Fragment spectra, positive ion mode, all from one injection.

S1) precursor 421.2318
(421.2331 41) <C18H39NaO7P+ precursor>;(322.1454 15);(321.1440 37) <C12H27NaO6P+>;(263.1645 8) <C16H23O3+>;(245.1509 7);(235.1679 8) <C15H23O2+>;(233.1517 6) <C15H21O2+>;(221.0548 53) <C6H15NaO5P+>;(217.1607 6);(203.0443 14) <C6H13NaO4P+>;(165.1308 6);(165.0881 6);(164.9908 6) <C2H7NaO5P+>;(161.0973 7);(159.1188 7);(149.0225 6);(147.1152 6);(146.9808 100) <C2H5NaO4P+>
Which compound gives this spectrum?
Ion C18H39NaO7P+, likely [M+Na]+ of C18H39O7P; structure open. (p = 0.92). It comes off at 9.6 min.
Chance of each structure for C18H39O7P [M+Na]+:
  Tri(butoxyethyl)phosphate, CCCCOCCOP(=O)(OCCOCCCC)OCCOCCCC 16%
  not listed 84%

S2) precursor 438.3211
(421.3145 4);(420.3118 13);(393.3199 3);(392.3158 13) <C24H42NO3+ (CH2O2 lost)>;(378.2991 6) <C23H40NO3+ (C2H4O2 lost)>;(360.2862 2);(332.2933 4);(309.2607 18);(308.2577 100) <C19H34NO2+>;(291.2688 3);(262.2530 4);(249.2408 4);(248.2367 39) <C17H30N+>;(199.1518 6);(198.1483 65) <C11H20NO2+>;(184.1314 2);(165.0893 2);(160.0598 8) <C6H10NO4+>
What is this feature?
Ion C25H44NO5+, likely [M+H]+ of C25H43NO5; structure open. (p = 0.88). It comes off at 9.7 min.

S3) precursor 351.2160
(290.2847 10);(287.1634 40) <C18H23O3+ (C2H8O2 lost)>;(277.2341 9);(260.1717 13);(259.1687 61) <C17H23O2+ (C3H8O3 lost)>;(203.1048 9);(189.0905 9) <C12H13O2+>;(177.0903 50) <C11H13O2+>;(175.1125 10);(175.0744 16) <C11H11O2+>;(165.1256 9);(163.0752 100) <C10H11O2+>;(159.0780 16);(157.0993 9);(151.0734 10);(149.0964 14) <C10H13O+>;(147.0805 16) <C10H11O+>;(145.0998 9) <C11H13+>
Identity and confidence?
Composition C20H31O5+; not identified further. (p = 0.99). It comes off at 9.8 min.

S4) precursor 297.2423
(247.1702 6);(205.1571 5);(184.1397 10);(183.1369 100) <C11H19O2+>;(173.1340 5);(169.1579 16) <C11H21O+>;(163.1520 5);(161.1312 8) <C12H17+>;(157.0638 5);(149.0949 5) <C10H13O+>;(147.1167 11) <C11H15+>;(145.0997 8)
Identity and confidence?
Ion C18H33O3+, likely [M+H]+ of C18H32O3; structure open. (p = 0.90). It comes off at 9.9 min.

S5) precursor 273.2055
(192.1440 1);(191.1418 9) <C13H19O+ (C2H10O3 lost)>;(182.1595 2);(181.1583 23) <C12H21O+ (C3H8O3 lost)>;(174.1359 7);(173.1318 53) <C13H17+>;(171.1173 2);(164.1510 9);(163.1475 100) <C12H19+>;(163.1102 2);(161.1328 2);(157.1181 1);(150.1307 2);(149.1319 14) <C11H17+>;(149.0941 5);(148.1215 2);(147.1160 25) <C11H15+>;(145.1009 28) <C11H13+>
What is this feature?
Ion C15H29O4+, likely [M+H]+ of C15H28O4; structure open. (p = 0.99). It comes off at 9.9 min.
Chance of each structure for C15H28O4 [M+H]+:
  13-ethoxy-13-oxotridecanoic acid, CCOC(=O)CCCCCCCCCCCC(=O)O 7%
  Dimethyl brassylate, COC(=O)CCCCCCCCCCCC(=O)OC 5%
  not listed 88%

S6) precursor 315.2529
(233.1889 17) <C16H25O+ (C2H10O3 lost)>;(215.1768 12);(203.1267 18) <C10H19O4+>;(187.1339 20);(177.1268 10);(163.1484 13) <C12H19+>;(161.1303 14);(159.1164 16) <C12H15+>;(156.1095 9);(155.1054 100) <C9H15O2+>;(153.1260 26) <C10H17O+>;(153.0902 10) <C9H13O2+>;(151.1108 19) <C10H15O+>;(149.1316 20) <C11H17+>;(149.0949 17) <C10H13O+>;(147.1157 24) <C11H15+>;(145.1210 22) <C8H17O2+>;(145.1003 24) <C11H13+>
Best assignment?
Ion C18H35O4+, likely [M+H]+ of C18H34O4; structure open. (p = 0.92). It comes off at 10.0 min.

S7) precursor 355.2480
(292.1972 16);(291.1948 100) <C18H27O3+ (C2H8O2 lost)>;(264.2024 18);(263.2008 53) <C17H27O2+ (C3H8O3 lost)>;(245.1900 9) <C17H25O+>;(235.1341 10);(207.1371 30) <C13H19O2+>;(193.1217 10) <C12H17O2+>;(189.1264 18) <C13H17O+>;(173.1322 9) <C13H17+>;(167.1062 20) <C10H15O2+>;(163.1102 12) <C11H15O+>;(161.1314 14) <C12H17+>;(159.1181 9);(151.1105 18) <C10H15O+>;(151.0749 15) <C9H11O2+>;(149.0956 9) <C10H13O+>;(147.0803 9) <C10H11O+>
Identity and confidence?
Composition C20H35O5+; not identified further. (p = 0.91). It comes off at 10.1 min.

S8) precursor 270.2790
(270.2793 19) <C17H36NO+ precursor>;(214.2153 5) <C13H28NO+ (C4H8 lost)>;(213.1294 7);(193.1011 5);(171.0796 8);(159.1560 13);(158.1531 100) <C9H20NO+>
What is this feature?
Ion C17H36NO+, likely [M+H]+ of C17H35NO; structure open. (p = 0.95). It comes off at 10.1 min.
Chance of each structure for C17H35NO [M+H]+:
  N-octylnonanamide, CCCCCCCCNC(=O)CCCCCCCC 14%
  N-(2-ethylhexyl)-3,5,5-trimethylhexanamide, CCCCC(CC)CNC(=O)CC(C)CC(C)(C)C 9%
  7-methyl-N-octyloctanamide, CCCCCCCCNC(=O)CCCCCC(C)C 6%
  not listed 71%

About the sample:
Sample origin: Synechococcus sp.
Mass spectrometer: maXis
Preparation in this study: Seawater DOM extracted on PPL cartridges, mixed with Synechococcus extract at set ratios, dried, redissolved in 200 uL 50% methanol; C18 UHPLC, water/acetonitrile 0.1% formic acid gradient, positive mode DDA on maXis.
Sample: extract: PPL solid phase extract in 50% methanol; method: positive mode, MS2, maXis; material: seawater DOM plus 45 ug algae extract (high algae proportion)
Study: DOM LCMS Interlab Ring Trial - Lab 10
MassIVE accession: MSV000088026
